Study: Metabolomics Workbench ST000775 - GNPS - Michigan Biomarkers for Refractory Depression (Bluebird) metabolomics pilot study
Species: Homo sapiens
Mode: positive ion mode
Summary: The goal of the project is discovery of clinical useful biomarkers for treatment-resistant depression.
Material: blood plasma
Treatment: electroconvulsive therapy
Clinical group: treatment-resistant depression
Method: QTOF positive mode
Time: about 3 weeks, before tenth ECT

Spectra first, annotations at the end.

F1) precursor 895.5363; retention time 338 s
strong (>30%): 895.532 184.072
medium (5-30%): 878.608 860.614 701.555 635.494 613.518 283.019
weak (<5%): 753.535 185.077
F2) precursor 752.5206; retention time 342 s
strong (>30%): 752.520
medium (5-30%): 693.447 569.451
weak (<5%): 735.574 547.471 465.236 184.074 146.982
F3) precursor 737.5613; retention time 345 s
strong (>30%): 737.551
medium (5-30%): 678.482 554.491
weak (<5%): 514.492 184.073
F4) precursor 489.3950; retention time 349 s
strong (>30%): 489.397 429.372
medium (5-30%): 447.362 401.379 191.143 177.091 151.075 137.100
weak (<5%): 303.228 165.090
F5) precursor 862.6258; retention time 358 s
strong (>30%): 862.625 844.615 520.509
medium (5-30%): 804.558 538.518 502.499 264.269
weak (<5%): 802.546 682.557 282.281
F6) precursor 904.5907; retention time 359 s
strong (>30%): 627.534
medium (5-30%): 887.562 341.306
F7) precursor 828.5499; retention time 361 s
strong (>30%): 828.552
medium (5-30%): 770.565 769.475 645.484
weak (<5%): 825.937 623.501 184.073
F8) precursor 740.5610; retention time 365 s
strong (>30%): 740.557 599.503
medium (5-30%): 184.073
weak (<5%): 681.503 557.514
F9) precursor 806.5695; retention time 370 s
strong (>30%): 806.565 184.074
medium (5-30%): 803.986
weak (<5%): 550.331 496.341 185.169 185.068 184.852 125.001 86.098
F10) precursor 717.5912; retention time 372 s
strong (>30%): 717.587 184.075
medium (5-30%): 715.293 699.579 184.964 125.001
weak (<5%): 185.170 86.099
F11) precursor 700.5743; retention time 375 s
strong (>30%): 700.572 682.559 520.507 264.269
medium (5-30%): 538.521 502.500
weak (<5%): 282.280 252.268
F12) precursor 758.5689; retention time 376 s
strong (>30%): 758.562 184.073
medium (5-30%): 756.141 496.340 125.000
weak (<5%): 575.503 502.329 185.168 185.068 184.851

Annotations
F1 (895.5363): Unknown.
F2 (752.5206): Likely formula C40H76NO8P ([M+Na]+, ion C40H76NNaO8P+). Class: Glycerophospholipids.
Annotated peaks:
  m/z 752.520 C40H76NNaO8P+ (precursor)
  m/z 693.447 C37H67NaO8P+ (C3H9N lost)
  m/z 146.982 C2H5NaO4P+
F3 (737.5613): Likely formula C40H79N2O6P ([M+Na]+, ion C40H79N2NaO6P+).
Annotated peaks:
  m/z 737.551 C40H79N2NaO6P+ (precursor)
  m/z 678.482 C37H70NNaO6P+ (C3H9N lost)
  m/z 554.491 C35H65NNaO2+ (C5H14NO4P lost)
F4 (489.3950): Ion formula C31H53O4+; adduct and structure open. Estimated probability 0.98.
Annotated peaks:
  m/z 489.397 C31H53O4+ (precursor)
  m/z 429.372 C29H49O2+ (C2H4O2 lost)
  m/z 401.379 C28H49O+ (C3H4O3 lost)
  m/z 191.143 C13H19O+
  m/z 177.091 C11H13O2+
  m/z 151.075 C9H11O2+
F5 (862.6258): Lipid Hex2Cer 18:1;O2/16:0 (C46H87NO13, [M+H]+), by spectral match.
Annotated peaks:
  m/z 862.625 C46H88NO13+ (precursor)
  m/z 844.615 C46H86NO12+ (H2O lost)
  m/z 538.518 C34H68NO3+
  m/z 520.509 C34H66NO2+
  m/z 282.281 C18H36NO+
  m/z 264.269 C18H34N+
F6 (904.5907): Likely formula C47H83O13P ([M+NH4]+, ion C47H87NO13P+).
Annotated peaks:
  m/z 887.562 C47H84O13P+ (NH3 lost)
  m/z 627.534 C41H71O4+
  m/z 341.306 C21H41O3+
F7 (828.5499): Likely formula C46H80NO8P ([M+Na]+, ion C46H80NNaO8P+). Estimated probability 0.92.
Annotated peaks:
  m/z 828.552 C46H80NNaO8P+ (precursor)
  m/z 769.475 C43H71NaO8P+ (C3H9N lost)
F8 (740.5610): Ion formula C42H79NO7P+; adduct and structure open.
Annotated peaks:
  m/z 740.557 C42H79NO7P+ (precursor)
  m/z 599.503 C39H67O4+ (C3H12NO3P lost)
  m/z 184.073 C5H15NO4P+
F9 (806.5695): phosphatidylcholine; PC 38:6; C46H80NO8P; [M+H]+.
Annotated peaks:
  m/z 806.565 C46H81NO8P+ (precursor)
  m/z 550.331 C30H49NO6P+
  m/z 184.074 C5H15NO4P+
  m/z 125.001 C2H6O4P+
F10 (717.5912): Level 3: SM 35:1;O2 | C40H81N2O6P | [M+H]+. Only the total of carbons and double bonds is known.
Annotated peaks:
  m/z 717.587 C40H82N2O6P+ (precursor)
  m/z 699.579 C40H80N2O5P+ (H2O lost)
  m/z 184.075 C5H15NO4P+
  m/z 125.001 C2H6O4P+
F11 (700.5743): HexCer 18:1;O2/16:0, C40H77NO8, [M+H]+; hexosylceramide by its class-specific fragments.
Annotated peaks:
  m/z 700.572 C40H78NO8+ (precursor)
  m/z 538.521 C34H68NO3+ (C6H10O5 lost)
  m/z 520.507 C34H66NO2+ (C6H12O6 lost)
  m/z 502.500 C34H64NO+ (C6H14O7 lost)
  m/z 282.280 C18H36NO+
  m/z 264.269 C18H34N+
F12 (758.5689): [M+H]+ of PC 34:2, C42H80NO8P (rule-based lipid annotation).
Annotated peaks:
  m/z 758.562 C42H81NO8P+ (precursor)
  m/z 575.503 C37H67O4+ (C5H14NO4P lost)
  m/z 502.329 C26H49NO6P+
  m/z 496.340 C24H51NO7P+
  m/z 185.068 C8H11NO4+•
  m/z 184.073 C5H15NO4P+
  m/z 125.000 C2H6O4P+
